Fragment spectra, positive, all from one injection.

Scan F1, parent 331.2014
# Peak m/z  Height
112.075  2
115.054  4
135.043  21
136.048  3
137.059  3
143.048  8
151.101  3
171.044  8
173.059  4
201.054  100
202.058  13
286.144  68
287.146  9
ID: Likely formula C19H26N2O3 ([M+H]+, ion C19H27N2O3+). RT 367 s.
Peaks:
115.054 C9H7+
135.043 C8H7O2+
143.048 C10H7O+
171.044 C11H7O2+
173.059 C11H9O2+
201.054 C12H9O3+
286.144 C17H20NO3+ (C2H7N lost)

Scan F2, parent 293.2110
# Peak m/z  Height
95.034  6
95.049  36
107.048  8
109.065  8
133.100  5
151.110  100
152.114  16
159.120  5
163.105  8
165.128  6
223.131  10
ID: Ion formula C18H29O3+; adduct and structure open. RT 460 s.
Structure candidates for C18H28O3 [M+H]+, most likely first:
FA 18:4+1O, CCC=CCC1C(=O)C=CC1CCCCCCCC(=O)O (0.07)
12,13(S)-EOTrE, CCC=CCC1OC1=CC=CCCCCCCCC(=O)O (0.04)
other (0.89)
Peaks:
95.049 C6H7O+
109.065 C7H9O+
133.100 C10H13+
151.110 C10H15O+
223.131 C13H19O3+ (C5H10 lost)

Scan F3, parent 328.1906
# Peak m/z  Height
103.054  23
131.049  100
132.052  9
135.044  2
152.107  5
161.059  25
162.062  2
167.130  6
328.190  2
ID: Ion formula C20H26NO3+; adduct and structure open. Likely class: Benzodioxoles. RT 409 s.
Peaks:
103.054 C8H7+
131.049 C9H7O+
152.107 C9H14NO+
161.059 C10H9O2+
328.190 precursor

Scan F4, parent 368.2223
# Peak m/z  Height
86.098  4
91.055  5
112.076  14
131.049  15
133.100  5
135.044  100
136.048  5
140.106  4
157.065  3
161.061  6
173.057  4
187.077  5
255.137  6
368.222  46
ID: Ion formula C23H30NO3+; adduct and structure open. RT 460 s.
Peaks:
112.076 C6H10NO+
131.049 C9H7O+
135.044 C8H7O2+
255.137 C17H19O2+
368.222 precursor

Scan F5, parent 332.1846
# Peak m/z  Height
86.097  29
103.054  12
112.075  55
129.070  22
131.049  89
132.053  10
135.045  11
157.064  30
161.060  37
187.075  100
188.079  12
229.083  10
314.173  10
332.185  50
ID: Ion formula C19H26NO4+; adduct and structure open. Likely class: Benzodioxoles. RT 350 s.
Peaks:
86.097 C5H12N+
103.054 C8H7+
112.075 C6H10NO+
129.070 C10H9+
131.049 C9H7O+
157.064 C11H9O+
161.060 C10H9O2+
187.075 C12H11O2+
314.173 C19H24NO3+ (H2O lost)
332.185 precursor

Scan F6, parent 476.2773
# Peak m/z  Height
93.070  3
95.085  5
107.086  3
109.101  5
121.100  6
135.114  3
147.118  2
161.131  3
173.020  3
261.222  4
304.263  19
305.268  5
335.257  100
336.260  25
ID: Level 3: LPE 18:3 | C23H42NO7P | [M+H]+. RT 388 s.
Peaks:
95.085 C7H11+
109.101 C8H13+
121.100 C9H13+
261.222 C18H29O+
304.263 C20H34NO+
335.257 C21H35O3+

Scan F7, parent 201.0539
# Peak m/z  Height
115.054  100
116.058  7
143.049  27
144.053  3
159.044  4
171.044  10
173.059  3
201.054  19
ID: Ion formula C12H9O3+; adduct and structure open. RT 362 s.
Structure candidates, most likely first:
Piperic Acid, O=C(O)C=CC=Cc1ccc2c(c1)OCO2 as [M+H-H2O]+ (0.30)
4-(1,3-benzodioxol-5-ylmethylidene)cyclobut-2-en-1-one, O=C1C=CC1=Cc1ccc2c(c1)OCO2 as [M+H]+ (0.03)
other (0.67)
Peaks:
115.054 C9H7+ (C3H2O3 lost)
143.049 C10H7O+ (C2H2O2 lost)
159.044 C10H7O2+ (C2H2O lost)
171.044 C11H7O2+ (CH2O lost)
201.054 precursor

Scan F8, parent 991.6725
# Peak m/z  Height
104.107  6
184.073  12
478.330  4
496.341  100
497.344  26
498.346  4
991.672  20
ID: Ion formula C48H101N2O14P2+; adduct and structure open. RT 421 s.
Peaks:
104.107 C5H14NO+
184.073 C5H15NO4P+
991.672 precursor

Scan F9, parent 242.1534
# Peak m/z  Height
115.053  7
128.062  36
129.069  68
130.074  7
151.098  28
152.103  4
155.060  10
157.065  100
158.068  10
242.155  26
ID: Ion formula C16H20NO+; adduct and structure open. Likely class: Piperidines. RT 370 s.
Peaks:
115.053 C9H7+
128.062 C10H8+•
129.069 C10H9+
151.098 C9H13NO+•
157.065 C11H9O+ (C5H11N lost)
242.155 precursor

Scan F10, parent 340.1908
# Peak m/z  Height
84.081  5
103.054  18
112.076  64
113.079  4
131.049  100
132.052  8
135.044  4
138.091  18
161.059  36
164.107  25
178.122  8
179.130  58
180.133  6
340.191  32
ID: Ion formula C21H26NO3+; adduct and structure open. RT 421 s.
Peaks:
84.081 C5H10N+
103.054 C8H7+
112.076 C6H10NO+
131.049 C9H7O+
135.044 C8H7O2+
138.091 C8H12NO+
161.059 C10H9O2+
164.107 C10H14NO+
178.122 C11H16NO+
179.130 C11H17NO+•
340.191 precursor

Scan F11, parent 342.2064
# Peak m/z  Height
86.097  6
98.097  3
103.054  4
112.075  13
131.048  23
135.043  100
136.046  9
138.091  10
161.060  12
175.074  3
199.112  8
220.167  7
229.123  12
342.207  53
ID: C21H27NO3, seen as [M+H]+. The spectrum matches Pipernonaline, O=C(C=CCCCCC=Cc1ccc2c(c1)OCO2)N1CCCCC1 (MSI level 2). RT 429 s.
Peaks:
86.097 C5H12N+ (*N1CCCCC1)
98.097 C6H12N+
103.054 C8H7+
112.075 C6H10NO+ (*C(=O)N1CCCCC1)
131.048 C9H7O+
135.043 C8H7O2+
138.091 C8H12NO+ (*C=CC(=O)N1CCCCC1)
161.060 C10H9O2+ (*CC=Cc1ccc2c(c1)OCO2)
175.074 C11H11O2+ (*CCC=Cc1ccc2c(c1)OCO2)
199.112 C14H15O+
229.123 C15H17O2+ (*C=CCCCCC=Cc1ccc2c(c1)OCO2)
342.207 precursor

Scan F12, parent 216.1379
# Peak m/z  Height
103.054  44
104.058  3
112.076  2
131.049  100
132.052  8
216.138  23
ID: Ion formula C14H18NO+; adduct and structure open. RT 334 s.
Peaks:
103.054 C8H7+
131.049 C9H7O+ (C5H11N lost)
216.138 precursor

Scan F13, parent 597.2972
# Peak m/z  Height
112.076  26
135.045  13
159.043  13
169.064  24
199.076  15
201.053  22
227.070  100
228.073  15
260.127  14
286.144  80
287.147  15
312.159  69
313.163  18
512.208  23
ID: Likely formula C36H40N2O6 ([M+H]+, ion C36H41N2O6+). RT 440 s.
Structure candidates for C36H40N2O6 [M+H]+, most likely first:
O=C(C1C=CC(C=Cc2ccc3c(c2)OCO3)C(C=Cc2ccc3c(c2)OCO3)C1C(=O)N1CCCCC1)N1CCCCC1 (0.07)
Pipercyclobutanamide B, O=C(C=CC1C(C=CC=Cc2ccc3c(c2)OCO3)C(C(=O)N2CCCCC2)C1c1ccc2c(c1)OCO2)N1CCCCC1 (0.05)
O=C(C=CC1C(C=Cc2ccc3c(c2)OCO3)C(C=Cc2ccc3c(c2)OCO3)C1C(=O)N1CCCCC1)N1CCCCC1 (0.04)
O=C(C=CC1C(C=Cc2ccc3c(c2)OCO3)C(C=CC(=O)N2CCCCC2)C1c1ccc2c(c1)OCO2)N1CCCCC1 (in silico) (0.04)
other (0.80)
Peaks:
112.076 C6H10NO+
159.043 C10H7O2+
169.064 C12H9O+
199.076 C13H11O2+
201.053 C12H9O3+
227.070 C14H11O3+
260.127 C15H18NO3+
286.144 C17H20NO3+
312.159 C19H22NO3+

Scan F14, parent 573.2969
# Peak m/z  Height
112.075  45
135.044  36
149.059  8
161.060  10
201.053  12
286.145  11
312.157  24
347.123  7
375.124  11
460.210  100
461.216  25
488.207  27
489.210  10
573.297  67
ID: Likely formula C34H40N2O6 ([M+H]+, ion C34H41N2O6+). Likely class: Benzodioxoles. RT 441 s.
Structure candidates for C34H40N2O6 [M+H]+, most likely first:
O=C(C1C=CC(c2ccc3c(c2)OCO3)C(C(=O)N2CCCCC2)C1CCc1ccc2c(c1)OCO2)N1CCCCC1 (0.27)
O=C(C=CC1C(CCc2ccc3c(c2)OCO3)C(C(=O)N2CCCCC2)C1c1ccc2c(c1)OCO2)N1CCCCC1 (0.06)
O=C(C1C=CC(c2ccc3c(c2)OCO3)C(CCc2ccc3c(c2)OCO3)C1C(=O)N1CCCCC1)N1CCCCC1 (in silico) (0.05)
other (0.62)
Peaks:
112.075 C6H10NO+
135.044 C8H7O2+
149.059 C9H9O2+
161.060 C10H9O2+
201.053 C12H9O3+
286.145 C20H18N2+•
312.157 C19H22NO3+
347.123 C17H19N2O6+
460.210 C28H30NO5+
488.207 C29H30NO6+ (C5H11N lost)
573.297 precursor

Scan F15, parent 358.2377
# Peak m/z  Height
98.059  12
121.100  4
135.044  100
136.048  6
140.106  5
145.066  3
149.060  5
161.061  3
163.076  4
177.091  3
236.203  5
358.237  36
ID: Likely formula C22H31NO3 ([M+H]+, ion C22H32NO3+). RT 458 s.
Structure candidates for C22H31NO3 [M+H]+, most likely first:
O=C(CCCCCCCCC=Cc1ccc2c(c1)OCO2)N1CCCC1 (in silico) (0.19)
other (0.81)
Peaks:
98.059 C5H8NO+
135.044 C8H7O2+
140.106 C8H14NO+
149.060 C9H9O2+
358.237 precursor

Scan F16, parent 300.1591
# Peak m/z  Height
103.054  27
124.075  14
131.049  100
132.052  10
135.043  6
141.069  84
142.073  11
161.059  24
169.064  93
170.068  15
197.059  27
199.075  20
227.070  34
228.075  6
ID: Likely formula C18H21NO3 ([M+H]+, ion C18H22NO3+). Likely class: Benzodioxoles. RT 365 s.
Structure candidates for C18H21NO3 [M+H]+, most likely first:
CC(C)CNC(=O)C=CC=CC=Cc1ccc2c(c1)OCO2 (in silico) (0.19)
other (0.81)
Peaks:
103.054 C8H7+
124.075 C7H10NO+
131.049 C9H7O+
135.043 C8H7O2+
141.069 C11H9+
161.059 C10H9O2+
169.064 C12H9O+
197.059 C13H9O2+
199.075 C13H11O2+
227.070 C14H11O3+ (C4H11N lost)

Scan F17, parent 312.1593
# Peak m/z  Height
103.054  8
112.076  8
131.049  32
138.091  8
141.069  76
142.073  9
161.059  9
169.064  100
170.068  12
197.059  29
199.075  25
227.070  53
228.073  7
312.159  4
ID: Ion formula C19H22NO3+; adduct and structure open. RT 391 s.
Peaks:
103.054 C8H7+
112.076 C6H10NO+
131.049 C9H7O+
138.091 C8H12NO+
141.069 C11H9+
161.059 C10H9O2+
169.064 C12H9O+
197.059 C13H9O2+
199.075 C13H11O2+
227.070 C14H11O3+ (C5H11N lost)
312.159 precursor

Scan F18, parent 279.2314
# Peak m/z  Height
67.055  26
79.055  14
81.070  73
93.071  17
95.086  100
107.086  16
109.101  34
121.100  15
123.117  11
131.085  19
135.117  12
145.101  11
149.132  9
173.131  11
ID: Ion formula C18H31O2+; adduct and structure open. RT 423 s.
Peaks:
79.055 C6H7+
81.070 C6H9+
93.071 C7H9+
95.086 C7H11+
109.101 C8H13+
121.100 C9H13+
123.117 C9H15+
131.085 C10H11+
135.117 C10H15+
145.101 C11H13+
149.132 C11H17+

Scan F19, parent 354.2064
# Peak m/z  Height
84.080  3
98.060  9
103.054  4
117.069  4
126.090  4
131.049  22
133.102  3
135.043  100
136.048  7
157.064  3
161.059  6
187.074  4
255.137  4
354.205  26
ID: Ion formula C22H28NO3+; adduct and structure open. Likely class: Benzodioxoles. RT 437 s.
Peaks:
98.060 C5H8NO+
103.054 C8H7+
131.049 C9H7O+
135.043 C8H7O2+
161.059 C10H9O2+
255.137 C17H19O2+ (C5H9NO lost)
354.205 precursor

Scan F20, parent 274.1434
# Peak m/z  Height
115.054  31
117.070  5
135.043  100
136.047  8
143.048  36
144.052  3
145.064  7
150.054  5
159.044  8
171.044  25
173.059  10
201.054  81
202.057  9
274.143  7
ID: Putatively Piperlonguminine (C16H19NO3, [M+H]+): CC(C)CNC(=O)C=CC=Cc1ccc2c(c1)OCO2. RT 352 s.
Peaks:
115.054 C9H7+
117.070 C9H9+
135.043 C8H7O2+
143.048 C10H7O+
145.064 C10H9O+
150.054 C8H8NO2+
159.044 C10H7O2+
171.044 C11H7O2+
173.059 C11H9O2+ (*C=CC=Cc1ccc2c(c1)OCO2)
201.054 C12H9O3+ (*C(=O)C=CC=Cc1ccc2c(c1)OCO2)
274.143 precursor

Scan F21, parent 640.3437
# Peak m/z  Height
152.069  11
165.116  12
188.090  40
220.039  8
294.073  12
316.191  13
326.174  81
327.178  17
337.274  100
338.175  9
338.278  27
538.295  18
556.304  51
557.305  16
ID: Likely formula C29H54NO12P ([M+H]+, ion C29H55NO12P+). Likely class: Glycerophospholipids. RT 399 s.
Structure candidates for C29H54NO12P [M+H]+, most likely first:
CCCCCC=CCC=CCCCCCCCC(=O)OCC(O)COP(=O)(O)OCCNCC1(O)OCC(O)C(O)C1O (0.30)
CCCCCC=CCC=CCCCCCCCC(=O)OC(CO)COP(=O)(O)OCCNCC1(O)OCC(O)C(O)C1O (0.23)
Hexosyl LPE 18:2, CCCCCC=CCC=CCCCCCCCC(=O)OC(CO)COP(=O)(O)OCCNC1OC(CO)C(O)C(O)C1O (0.14)
other (0.33)
Peaks:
188.090 C8H14NO4+
294.073 C10H17NO7P+
316.191 C19H26NO3+
337.274 C21H37O3+
338.175 C21H24NO3+
556.304 C28H47NO8P+ (CH8O4 lost)

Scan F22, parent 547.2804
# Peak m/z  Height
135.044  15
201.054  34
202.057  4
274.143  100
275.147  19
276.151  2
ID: Ion formula C32H39N2O6+; adduct and structure open. RT 354 s.
Peaks:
135.044 C8H7O2+
201.054 C12H9O3+
274.143 C16H20NO3+

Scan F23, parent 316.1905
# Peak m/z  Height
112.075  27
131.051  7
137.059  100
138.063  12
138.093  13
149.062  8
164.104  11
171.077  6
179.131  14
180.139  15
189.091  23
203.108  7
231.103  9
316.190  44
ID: Likely formula C19H25NO3 ([M+H]+, ion C19H26NO3+). RT 349 s.
Structure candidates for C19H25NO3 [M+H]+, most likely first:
COc1cc(CCC=CC=CC(=O)N2CCCCC2)ccc1O (in silico) (0.18)
other (0.82)
Peaks:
112.075 C6H10NO+
137.059 C8H9O2+
179.131 C11H17NO+•
180.139 C11H18NO+
189.091 C12H13O2+
316.190 precursor

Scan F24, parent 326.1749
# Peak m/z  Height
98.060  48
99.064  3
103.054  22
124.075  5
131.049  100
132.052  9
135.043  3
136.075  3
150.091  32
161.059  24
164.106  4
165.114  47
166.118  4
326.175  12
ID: Ion formula C20H24NO3+; adduct and structure open. RT 397 s.
Peaks:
98.060 C5H8NO+
103.054 C8H7+
124.075 C7H10NO+
131.049 C9H7O+
150.091 C9H12NO+
161.059 C10H9O2+
165.114 C10H15NO+•
326.175 precursor

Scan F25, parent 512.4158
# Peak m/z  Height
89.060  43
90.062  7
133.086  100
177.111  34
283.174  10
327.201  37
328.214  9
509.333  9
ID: Likely formula C26H54O8 ([M+NH4]+, ion C26H58NO8+). Likely class: Organooxygen compounds. RT 465 s.
Structure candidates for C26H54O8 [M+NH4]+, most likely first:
Dodecylheptaglycol, CCCCCCCCCCCCOCCOCCOCCOCCOCCOCCOCCO (0.30)
CCCCCCCCCCC(C)OCCOCCOCCOCCOCCOCCOCCO (in silico) (0.05)
other (0.65)
Peaks:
89.060 C4H9O2+
133.086 C6H13O3+
177.111 C8H17O4+
283.174 C12H27O7+
327.201 C14H31O8+

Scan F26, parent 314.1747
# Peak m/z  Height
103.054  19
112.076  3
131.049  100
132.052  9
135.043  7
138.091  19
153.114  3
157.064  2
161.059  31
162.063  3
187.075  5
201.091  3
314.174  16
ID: Ion formula C19H24NO3+; adduct and structure open. Likely class: Benzodioxoles. RT 388 s.
Peaks:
103.054 C8H7+
131.049 C9H7O+
135.043 C8H7O2+
138.091 C8H12NO+
161.059 C10H9O2+
187.075 C12H11O2+
314.174 precursor

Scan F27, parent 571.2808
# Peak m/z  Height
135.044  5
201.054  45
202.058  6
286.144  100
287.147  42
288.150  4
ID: Ion formula C34H39N2O6+; adduct and structure open. RT 362 s.
Peaks:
135.044 C8H7O2+
201.054 C12H9O3+
286.144 C17H20NO3+

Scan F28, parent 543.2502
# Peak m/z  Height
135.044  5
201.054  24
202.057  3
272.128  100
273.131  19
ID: Ion formula C32H35N2O6+; adduct and structure open. Likely class: Benzodioxoles. RT 336 s.
Peaks:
135.044 C8H7O2+
201.054 C12H9O3+
272.128 C16H18NO3+

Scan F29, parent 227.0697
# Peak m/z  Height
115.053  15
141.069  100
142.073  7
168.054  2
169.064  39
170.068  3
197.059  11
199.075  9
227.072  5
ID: Ion formula C14H11O3+; adduct and structure open. RT 394 s.
Peaks:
115.053 C9H7+
141.069 C11H9+ (C3H2O3 lost)
169.064 C12H9O+ (C2H2O2 lost)
197.059 C13H9O2+ (CH2O lost)
199.075 C13H11O2+ (CO lost)
227.072 precursor

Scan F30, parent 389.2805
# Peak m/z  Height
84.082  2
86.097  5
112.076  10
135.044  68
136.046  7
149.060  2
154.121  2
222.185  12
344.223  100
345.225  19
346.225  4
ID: Likely formula C23H33NO3 ([M+NH4]+, ion C23H37N2O3+). RT 443 s.
Structure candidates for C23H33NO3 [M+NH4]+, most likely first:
11-(1,3-benzodioxol-5-yl)-1-piperidin-1-ylundec-10-en-1-one, O=C(CCCCCCCCC=Cc1ccc2c(c1)OCO2)N1CCCCC1 (in silico) (0.21)
other (0.79)
Peaks:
86.097 C5H12N+
112.076 C6H10NO+
135.044 C8H7O2+
222.185 C14H24NO+
344.223 C21H30NO3+ (C2H7N lost)

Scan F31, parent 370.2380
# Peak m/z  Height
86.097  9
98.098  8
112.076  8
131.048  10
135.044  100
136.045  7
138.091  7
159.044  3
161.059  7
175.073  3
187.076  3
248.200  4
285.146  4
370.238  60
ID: Ion formula C23H32NO3+; adduct and structure open. RT 471 s.
Peaks:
112.076 C6H10NO+
131.048 C9H7O+
135.044 C8H7O2+
138.091 C8H12NO+
161.059 C10H9O2+
248.200 C16H26NO+
370.238 precursor

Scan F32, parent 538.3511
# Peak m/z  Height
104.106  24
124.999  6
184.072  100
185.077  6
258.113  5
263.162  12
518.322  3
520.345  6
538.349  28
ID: Likely formula C26H52NO8P ([M+H]+, ion C26H53NO8P+). RT 351 s.
Peaks:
104.106 C5H14NO+
124.999 C2H6O4P+
184.072 C5H15NO4P+
258.113 C15H16NO3+
538.349 precursor

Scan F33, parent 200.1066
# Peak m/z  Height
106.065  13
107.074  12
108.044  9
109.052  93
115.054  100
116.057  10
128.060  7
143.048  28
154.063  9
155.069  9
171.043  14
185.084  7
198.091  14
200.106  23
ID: Likely formula C13H13NO ([M+H]+, ion C13H14NO+). RT 337 s.
Peaks:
106.065 C7H8N+ (C6H6O lost)
107.074 C7H9N+•
108.044 C6H6NO+ (C7H8 lost)
109.052 C6H7NO+•
115.054 C9H7+ (C4H7NO lost)
200.106 precursor

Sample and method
Source given for the study: food metagenome
MS platform: maXis
Preparation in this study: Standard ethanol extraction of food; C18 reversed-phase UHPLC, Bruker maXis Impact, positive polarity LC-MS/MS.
Extract: ethanol
Method: C18 RP-UHPLC, maXis Impact, positive LC-MS/MS
Data set: GFOP - Food - Plate13 complex
